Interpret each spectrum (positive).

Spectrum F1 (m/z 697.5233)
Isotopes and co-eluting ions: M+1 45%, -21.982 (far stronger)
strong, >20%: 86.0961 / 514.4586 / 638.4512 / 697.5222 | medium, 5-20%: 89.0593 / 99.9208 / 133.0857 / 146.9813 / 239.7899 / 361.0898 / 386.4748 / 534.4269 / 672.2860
Lipid SM 32:1;O2 (C37H75N2O6P, [M+Na]+); chains and positions are not fixed. Estimated probability 0.93. Eluted at 320 s. Energy setting: 35.
Peak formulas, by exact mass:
86.0961 C5H12N+
146.9813 C2H5NaO4P+
638.4512 C34H66NNaO6P+ (loss of C3H9N)
697.5222 C37H75N2NaO6P+ precursor

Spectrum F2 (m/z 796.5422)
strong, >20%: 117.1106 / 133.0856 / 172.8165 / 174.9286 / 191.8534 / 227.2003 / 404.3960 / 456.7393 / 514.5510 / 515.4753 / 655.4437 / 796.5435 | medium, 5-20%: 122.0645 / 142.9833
No confident match or formula. Eluted at 325 s. Energy setting: 35.

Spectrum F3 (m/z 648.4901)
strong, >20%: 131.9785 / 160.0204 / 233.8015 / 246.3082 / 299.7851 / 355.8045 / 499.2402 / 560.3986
Unknown. Eluted at 323 s. Energy setting: 35.

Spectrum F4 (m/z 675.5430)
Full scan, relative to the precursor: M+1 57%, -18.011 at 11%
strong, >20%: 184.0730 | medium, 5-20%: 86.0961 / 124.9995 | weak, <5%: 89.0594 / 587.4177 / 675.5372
Level 3: SM 32:1;O2 | C37H75N2O6P | [M+H]+. Eluted at 326 s. Energy setting: 35.
Peak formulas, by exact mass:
86.0961 C5H12N+
124.9995 C2H6O4P+
184.0730 C5H15NO4P+
675.5372 C37H76N2O6P+ precursor

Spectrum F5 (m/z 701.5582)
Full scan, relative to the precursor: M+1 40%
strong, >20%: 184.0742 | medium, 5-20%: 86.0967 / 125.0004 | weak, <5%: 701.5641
Lipid SM 34:2;O2 (C39H77N2O6P, [M+H]+); chains and positions are not fixed. Estimated probability 0.97. Eluted at 326 s. Energy setting: 35.
Peak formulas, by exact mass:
86.0967 C5H12N+
125.0004 C2H6O4P+
184.0742 C12H10NO+
701.5641 C39H78N2O6P+ precursor

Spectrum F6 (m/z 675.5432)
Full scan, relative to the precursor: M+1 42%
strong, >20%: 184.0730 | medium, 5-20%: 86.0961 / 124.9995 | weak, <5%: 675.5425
Ion C37H76N2O6P+, likely [M+H]+ of C37H75N2O6P; structure open. Estimated probability 0.96. Eluted at 323 s. Energy setting: 35.
Peak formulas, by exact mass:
86.0961 C5H12N+
124.9995 C2H6O4P+
184.0730 C5H15NO4P+
675.5425 C37H76N2O6P+ precursor

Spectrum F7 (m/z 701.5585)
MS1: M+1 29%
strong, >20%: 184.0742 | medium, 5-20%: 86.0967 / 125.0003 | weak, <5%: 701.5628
Lipid SM 34:2;O2 (C39H77N2O6P, [M+H]+); chains and positions are not fixed. Estimated probability 0.97. Eluted at 320 s. Energy setting: 35.
Peak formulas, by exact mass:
86.0967 C5H12N+
125.0003 C2H6O4P+
184.0742 C12H10NO+
701.5628 C39H78N2O6P+ precursor

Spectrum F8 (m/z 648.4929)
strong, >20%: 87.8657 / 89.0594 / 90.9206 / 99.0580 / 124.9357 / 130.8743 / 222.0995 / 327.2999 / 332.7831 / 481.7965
No annotation. Eluted at 328 s. Energy setting: 35.

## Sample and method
Organism or sample type: Homo sapiens
MS platform: Obitrap ID-X Tribrid
Method: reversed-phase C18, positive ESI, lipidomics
Material: tibial bone
Time: 2-10 days (fresh, pre-placement)
Decomposition stage: Fresh
Clinical group: deceased body donor
Project: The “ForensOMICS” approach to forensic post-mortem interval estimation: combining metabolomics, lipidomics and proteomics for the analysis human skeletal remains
